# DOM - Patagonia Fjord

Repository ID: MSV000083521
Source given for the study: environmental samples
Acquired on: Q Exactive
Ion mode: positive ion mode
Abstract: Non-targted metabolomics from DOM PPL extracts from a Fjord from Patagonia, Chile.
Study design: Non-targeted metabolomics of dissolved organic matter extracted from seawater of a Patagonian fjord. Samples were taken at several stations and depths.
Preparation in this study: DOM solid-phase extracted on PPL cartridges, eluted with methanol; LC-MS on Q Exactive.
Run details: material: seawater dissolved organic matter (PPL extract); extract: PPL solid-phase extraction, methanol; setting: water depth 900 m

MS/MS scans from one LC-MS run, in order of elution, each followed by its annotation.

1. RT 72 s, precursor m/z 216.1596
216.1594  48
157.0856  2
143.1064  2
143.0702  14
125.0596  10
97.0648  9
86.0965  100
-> Likely formula C11H21NO3 ([M+H]+, ion C11H22NO3+). (p = 0.89).
Possible structures for C11H21NO3 [M+H]+ (probability): CC(=O)CC(C)NC(CC(C)C)C(=O)O (0.08); Ethyl 3-(N-butylacetamido)propionate, CCCCN(CCC(=O)OCC)C(C)=O (0.05); 4-methyl-2-(pentanoylamino)pentanoic acid, CCCCC(=O)NC(CC(C)C)C(=O)O (in silico) (0.03); other (0.84)
Fragment ions: 86.0965 C5H12N+ (loss of C6H10O3); 97.0648 C6H9O+ (loss of C5H13NO2); 143.0702 C7H11O3+ (loss of C4H11N); 216.1594 C11H22NO3+ (precursor)

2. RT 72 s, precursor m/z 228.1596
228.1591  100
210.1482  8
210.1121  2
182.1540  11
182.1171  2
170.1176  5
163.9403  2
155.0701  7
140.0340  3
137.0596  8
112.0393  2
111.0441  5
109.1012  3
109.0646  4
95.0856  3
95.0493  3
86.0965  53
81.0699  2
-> Likely formula C12H21NO3 ([M+H]+, ion C12H22NO3+). (p = 0.72).
Fragment ions: 81.0699 C6H9+ (loss of C6H13NO3); 86.0965 C5H12N+ (loss of C7H10O3); 95.0493 C6H7O+ (loss of C6H15NO2); 95.0856 C7H11+ (loss of C5H11NO3); 109.0646 C7H9O+ (loss of C5H13NO2); 109.1012 C8H13+ (loss of C4H9NO3); 111.0441 C6H7O2+ (loss of C6H15NO); 112.0393 C5H6NO2+ (loss of C7H16O); 155.0701 C8H11O3+ (loss of C4H11N); 170.1176 C9H16NO2+ (loss of C3H6O); 182.1171 C10H16NO2+ (loss of C2H6O); 182.1540 C11H20NO+ (loss of CH2O2); 210.1482 C12H20NO2+ (loss of H2O); 228.1591 C12H22NO3+ (precursor)

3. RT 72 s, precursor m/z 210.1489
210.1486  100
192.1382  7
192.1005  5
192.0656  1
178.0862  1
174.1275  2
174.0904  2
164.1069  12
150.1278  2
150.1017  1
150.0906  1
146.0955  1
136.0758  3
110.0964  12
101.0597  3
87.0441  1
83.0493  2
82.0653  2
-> The ion is C12H20NO2+. (p = 0.97).
Fragment ions: 82.0653 C5H8N+ (loss of C7H12O2); 83.0493 C5H7O+ (loss of C7H13NO); 87.0441 C4H7O2+ (loss of C8H13N); 101.0597 C5H9O2+ (loss of C7H11N); 110.0964 C7H12N+ (loss of C5H8O2); 136.0758 C8H10NO+ (loss of C4H10O); 146.0955 C10H12N+ (loss of C2H8O2); 150.0906 C9H12NO+ (loss of C3H8O); 150.1278 C10H16N+ (loss of C2H4O2); 164.1069 C10H14NO+ (loss of C2H6O); 174.1275 C12H16N+ (loss of 2 H2O); 192.1382 C12H18NO+ (loss of H2O); 210.1486 C12H20NO2+ (precursor)

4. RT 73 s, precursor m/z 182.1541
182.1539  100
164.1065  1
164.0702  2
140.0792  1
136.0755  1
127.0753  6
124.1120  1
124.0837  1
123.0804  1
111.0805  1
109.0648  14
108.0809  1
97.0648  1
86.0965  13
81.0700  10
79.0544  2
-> The ion is C11H20NO+. (p = 0.97).
Fragment ions: 79.0544 C6H7+ (loss of C5H13NO); 81.0700 C6H9+ (loss of C5H11NO); 86.0965 C5H12N+ (loss of C6H8O); 97.0648 C6H9O+ (loss of C5H11N); 108.0809 C7H10N+ (loss of C4H10O); 109.0648 C7H9O+ (loss of C4H11N); 111.0805 C7H11O+ (loss of C4H9N); 124.1120 C8H14N+ (loss of C3H6O); 182.1539 C11H20NO+ (precursor)

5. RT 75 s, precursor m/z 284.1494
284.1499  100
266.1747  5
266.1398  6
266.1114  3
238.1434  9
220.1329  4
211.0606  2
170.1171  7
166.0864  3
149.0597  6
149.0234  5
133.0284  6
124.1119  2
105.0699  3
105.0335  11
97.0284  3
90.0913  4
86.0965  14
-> The ion is C14H22NO5+. (p = 0.99).
Fragment ions: 86.0965 C5H12N+ (loss of C9H10O5); 90.0913 C4H12NO+ (loss of C10H10O4); 97.0284 C5H5O2+ (loss of C9H17NO3); 105.0335 C7H5O+ (loss of C7H17NO4); 105.0699 C8H9+ (loss of C6H13NO5); 124.1119 C8H14N+ (loss of C6H8O5); 133.0284 C8H5O2+ (loss of C6H17NO3); 149.0234 C8H5O3+ (loss of C6H17NO2); 149.0597 C9H9O2+ (loss of C5H13NO3); 166.0864 C9H12NO2+ (loss of C5H10O3); 170.1171 C9H16NO2+ (loss of C5H6O3); 211.0606 C10H11O5+ (loss of C4H11N); 220.1329 C13H18NO2+ (loss of CH2O2 + H2O); 238.1434 C13H20NO3+ (loss of CH2O2); 284.1499 C14H22NO5+ (precursor)

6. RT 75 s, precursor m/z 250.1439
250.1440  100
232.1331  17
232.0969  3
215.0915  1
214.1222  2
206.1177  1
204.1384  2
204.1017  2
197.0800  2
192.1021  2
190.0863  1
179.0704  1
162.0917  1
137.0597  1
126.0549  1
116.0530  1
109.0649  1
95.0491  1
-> The ion is C14H20NO3+. (p = 0.99).
Fragment ions: 95.0491 C6H7O+ (loss of C8H13NO2); 109.0649 C7H9O+ (loss of C7H11NO2); 126.0549 C6H8NO2+ (loss of C8H12O); 137.0597 C8H9O2+ (loss of C6H11NO); 162.0917 C10H12NO+ (loss of C4H8O2); 179.0704 C10H11O3+ (loss of C4H9N); 190.0863 C11H12NO2+ (loss of C3H8O); 192.1021 C11H14NO2+ (loss of C3H6O); 204.1017 C12H14NO2+ (loss of C2H6O); 204.1384 C13H18NO+ (loss of CH2O2); 206.1177 C12H16NO2+ (loss of C2H4O); 214.1222 C14H16NO+ (loss of 2 H2O); 232.1331 C14H18NO2+ (loss of H2O); 250.1440 C14H20NO3+ (precursor)

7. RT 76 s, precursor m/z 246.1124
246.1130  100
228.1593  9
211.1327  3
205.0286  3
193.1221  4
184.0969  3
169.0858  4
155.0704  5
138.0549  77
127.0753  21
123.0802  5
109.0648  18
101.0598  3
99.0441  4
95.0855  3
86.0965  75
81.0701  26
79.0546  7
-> Tentative composition C14H16NO3+. (p = 0.72).
Fragment ions: 79.0546 C6H7+ (loss of C8H9NO3); 81.0701 C6H9+ (loss of C8H7NO3); 99.0441 C5H7O2+ (loss of C9H9NO); 109.0648 C7H9O+ (loss of C7H7NO2); 127.0753 C7H11O2+ (loss of C7H5NO); 138.0549 C7H8NO2+ (loss of C7H8O); 155.0704 C8H11O3+ (loss of C6H5N); 169.0858 C9H13O3+ (loss of C5H3N); 246.1130 C14H16NO3+ (precursor)

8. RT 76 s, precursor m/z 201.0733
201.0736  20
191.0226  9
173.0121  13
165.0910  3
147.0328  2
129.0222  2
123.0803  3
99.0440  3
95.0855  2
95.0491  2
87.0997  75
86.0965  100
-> Unknown.

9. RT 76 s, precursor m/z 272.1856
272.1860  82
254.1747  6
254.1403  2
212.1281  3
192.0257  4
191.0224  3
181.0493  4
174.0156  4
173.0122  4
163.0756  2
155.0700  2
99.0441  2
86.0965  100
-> The ion is C14H26NO4+. (p = 0.99).
Fragment ions: 86.0965 C5H12N+ (loss of C9H14O4); 254.1747 C14H24NO3+ (loss of H2O); 272.1860 C14H26NO4+ (precursor)

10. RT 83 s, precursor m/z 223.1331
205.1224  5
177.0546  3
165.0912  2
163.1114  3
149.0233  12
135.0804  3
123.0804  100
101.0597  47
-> Likely formula C13H18O3 ([M+H]+, ion C13H19O3+). (p = 0.96).
Fragment ions: 101.0597 C5H9O2+ (loss of C8H10O); 205.1224 C13H17O2+ (loss of H2O)

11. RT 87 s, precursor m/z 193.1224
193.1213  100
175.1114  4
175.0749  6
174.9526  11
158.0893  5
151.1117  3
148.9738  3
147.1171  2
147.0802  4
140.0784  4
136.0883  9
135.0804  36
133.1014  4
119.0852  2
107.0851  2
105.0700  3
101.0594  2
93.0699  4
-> The ion is C12H17O2+. (p = 0.99).
Fragment ions: 93.0699 C7H9+ (loss of C5H8O2); 101.0594 C5H9O2+ (loss of C7H8); 105.0700 C8H9+ (loss of C4H8O2); 107.0851 C8H11+ (loss of C4H6O2); 119.0852 C9H11+ (loss of C3H6O2); 136.0883 C9H12O+•; 147.0802 C10H11O+ (loss of C2H6O); 147.1171 C11H15+ (loss of CH2O2); 151.1117 C10H15O+ (loss of C2H2O); 175.1114 C12H15O+ (loss of H2O); 193.1213 C12H17O2+ (precursor)

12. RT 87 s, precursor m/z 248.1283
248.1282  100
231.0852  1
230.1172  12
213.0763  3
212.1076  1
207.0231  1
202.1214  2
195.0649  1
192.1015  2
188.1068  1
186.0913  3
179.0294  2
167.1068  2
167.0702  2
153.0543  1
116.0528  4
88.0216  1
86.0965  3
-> The ion is C14H18NO3+. (p = 0.97).
Fragment ions: 86.0965 C5H12N+ (loss of C9H6O3); 153.0543 C8H9O3+ (loss of C6H9N); 167.0702 C9H11O3+ (loss of C5H7N); 167.1068 C10H15O2+ (loss of C4H3NO); 186.0913 C12H12NO+ (loss of C2H6O2); 188.1068 C12H14NO+ (loss of C2H4O2); 192.1015 C11H14NO2+ (loss of C3H4O); 212.1076 C14H14NO+ (loss of 2 H2O); 230.1172 C14H16NO2+ (loss of H2O); 248.1282 C14H18NO3+ (precursor)

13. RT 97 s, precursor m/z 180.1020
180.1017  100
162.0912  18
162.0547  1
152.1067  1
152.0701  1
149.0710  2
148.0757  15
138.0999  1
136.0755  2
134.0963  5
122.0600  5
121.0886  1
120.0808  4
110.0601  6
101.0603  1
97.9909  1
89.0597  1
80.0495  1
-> Likely formula C10H13NO2 ([M+H]+, ion C10H14NO2+). (p = 0.76).
Fragment ions: 80.0495 C5H6N+ (loss of C5H8O2); 101.0603 C5H9O2+ (loss of C5H5N); 110.0601 C6H8NO+ (loss of C4H6O); 120.0808 C8H10N+ (loss of C2H4O2); 122.0600 C7H8NO+ (loss of C3H6O); 134.0963 C9H12N+ (loss of CH2O2); 136.0755 C8H10NO+ (loss of C2H4O); 148.0757 C9H10NO+ (loss of CH4O); 152.0701 C8H10NO2+ (loss of C2H4); 152.1067 C9H14NO+ (loss of CO); 162.0912 C10H12NO+ (loss of H2O); 180.1017 C10H14NO2+ (precursor)

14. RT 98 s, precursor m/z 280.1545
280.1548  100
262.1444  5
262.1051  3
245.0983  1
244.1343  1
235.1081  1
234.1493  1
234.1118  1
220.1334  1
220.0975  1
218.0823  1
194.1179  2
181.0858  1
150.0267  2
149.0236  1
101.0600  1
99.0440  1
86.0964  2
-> The ion is C15H22NO4+. (p = 0.98).
Fragment ions: 86.0964 C5H12N+ (loss of C10H10O4); 99.0440 C5H7O2+ (loss of C10H15NO2); 101.0600 C5H9O2+ (loss of C10H13NO2); 149.0236 C8H5O3+ (loss of C7H17NO); 181.0858 C10H13O3+ (loss of C5H9NO); 194.1179 C11H16NO2+ (loss of C4H6O2); 220.0975 C12H14NO3+ (loss of C3H8O); 220.1334 C13H18NO2+ (loss of C2H4O2); 234.1118 C13H16NO3+ (loss of C2H6O); 234.1493 C14H20NO2+ (loss of CH2O2); 262.1444 C15H20NO3+ (loss of H2O); 280.1548 C15H22NO4+ (precursor)

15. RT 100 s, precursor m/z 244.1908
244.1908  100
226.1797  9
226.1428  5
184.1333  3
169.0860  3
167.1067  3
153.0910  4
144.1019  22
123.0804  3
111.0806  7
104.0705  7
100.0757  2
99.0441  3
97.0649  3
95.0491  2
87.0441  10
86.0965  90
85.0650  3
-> The ion is C13H26NO3+. (p = 1.00).
Fragment ions: 86.0965 C5H12N+ (loss of C8H14O3); 87.0441 C4H7O2+ (loss of C9H19NO); 104.0705 C4H10NO2+ (loss of C9H16O); 111.0806 C7H11O+ (loss of C6H15NO2); 144.1019 C7H14NO2+ (loss of C6H12O); 226.1797 C13H24NO2+ (loss of H2O); 244.1908 C13H26NO3+ (precursor)

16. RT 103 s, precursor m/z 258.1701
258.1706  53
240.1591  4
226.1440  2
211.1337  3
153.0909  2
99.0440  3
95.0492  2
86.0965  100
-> The ion is C13H24NO4+. (p = 0.99).
Fragment ions: 86.0965 C5H12N+ (loss of C8H12O4); 258.1706 C13H24NO4+ (precursor)

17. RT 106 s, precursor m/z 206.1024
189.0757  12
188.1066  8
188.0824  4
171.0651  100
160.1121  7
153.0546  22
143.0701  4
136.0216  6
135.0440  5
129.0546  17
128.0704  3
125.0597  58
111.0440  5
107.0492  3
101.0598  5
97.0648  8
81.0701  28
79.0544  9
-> Likely formula C8H12O5 ([M+NH4]+, ion C8H16NO5+). (p = 0.98).
Fragment ions: 79.0544 C6H7+ (loss of C2H9NO5); 81.0701 C6H9+ (loss of C2H7NO5); 97.0648 C6H9O+ (loss of C2H7NO4); 101.0598 C5H9O2+ (loss of C3H7NO3); 111.0440 C6H7O2+ (loss of C2H9NO3); 125.0597 C7H9O2+ (loss of CH7NO3); 129.0546 C6H9O3+ (loss of C2H7NO2); 135.0440 C8H7O2+ (loss of H9NO3); 143.0701 C7H11O3+ (loss of CH5NO2); 153.0546 C8H9O3+ (loss of 2 H2O + NH3); 171.0651 C8H11O4+ (loss of H2O + NH3); 189.0757 C8H13O5+ (loss of NH3)

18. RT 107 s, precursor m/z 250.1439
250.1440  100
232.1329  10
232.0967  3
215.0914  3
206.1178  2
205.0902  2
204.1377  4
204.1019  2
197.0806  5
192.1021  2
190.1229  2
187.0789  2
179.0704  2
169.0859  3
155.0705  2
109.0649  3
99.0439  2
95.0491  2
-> The ion is C14H20NO3+. (p = 0.99).
Fragment ions: 95.0491 C6H7O+ (loss of C8H13NO2); 99.0439 C5H7O2+ (loss of C9H13NO); 109.0649 C7H9O+ (loss of C7H11NO2); 155.0705 C8H11O3+ (loss of C6H9N); 169.0859 C9H13O3+ (loss of C5H7N); 179.0704 C10H11O3+ (loss of C4H9N); 190.1229 C12H16NO+ (loss of C2H4O2); 192.1021 C11H14NO2+ (loss of C3H6O); 204.1019 C12H14NO2+ (loss of C2H6O); 204.1377 C13H18NO+ (loss of CH2O2); 206.1178 C12H16NO2+ (loss of C2H4O); 232.1329 C14H18NO2+ (loss of H2O); 250.1440 C14H20NO3+ (precursor)

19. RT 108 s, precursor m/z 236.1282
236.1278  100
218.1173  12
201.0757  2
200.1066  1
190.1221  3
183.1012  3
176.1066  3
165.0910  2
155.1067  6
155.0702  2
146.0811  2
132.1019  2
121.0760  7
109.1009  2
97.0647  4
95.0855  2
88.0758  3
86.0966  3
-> The ion is C13H18NO3+. (p = 0.99).
Fragment ions: 86.0966 C5H12N+ (loss of C8H6O3); 88.0758 C4H10NO+ (loss of C9H8O2); 95.0855 C7H11+ (loss of C6H7NO3); 97.0647 C6H9O+ (loss of C7H9NO2); 109.1009 C8H13+ (loss of C5H5NO3); 132.1019 C6H14NO2+ (loss of C7H4O); 146.0811 C6H12NO3+ (loss of C7H6); 155.0702 C8H11O3+ (loss of C5H7N); 155.1067 C9H15O2+ (loss of C4H3NO); 165.0910 C10H13O2+ (loss of C3H5NO); 176.1066 C11H14NO+ (loss of C2H4O2); 183.1012 C10H15O3+ (loss of C3H3N); 190.1221 C12H16NO+ (loss of CH2O2); 200.1066 C13H14NO+ (loss of 2 H2O); 218.1173 C13H16NO2+ (loss of H2O); 236.1278 C13H18NO3+ (precursor)

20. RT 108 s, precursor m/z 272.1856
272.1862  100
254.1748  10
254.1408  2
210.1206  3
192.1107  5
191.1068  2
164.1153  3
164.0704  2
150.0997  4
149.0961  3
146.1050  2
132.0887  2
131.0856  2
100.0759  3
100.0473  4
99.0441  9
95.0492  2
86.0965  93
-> The ion is C14H26NO4+. (p = 0.99).
Fragment ions: 86.0965 C5H12N+ (loss of C9H14O4); 99.0441 C5H7O2+ (loss of C9H19NO2); 254.1748 C14H24NO3+ (loss of H2O); 272.1862 C14H26NO4+ (precursor)
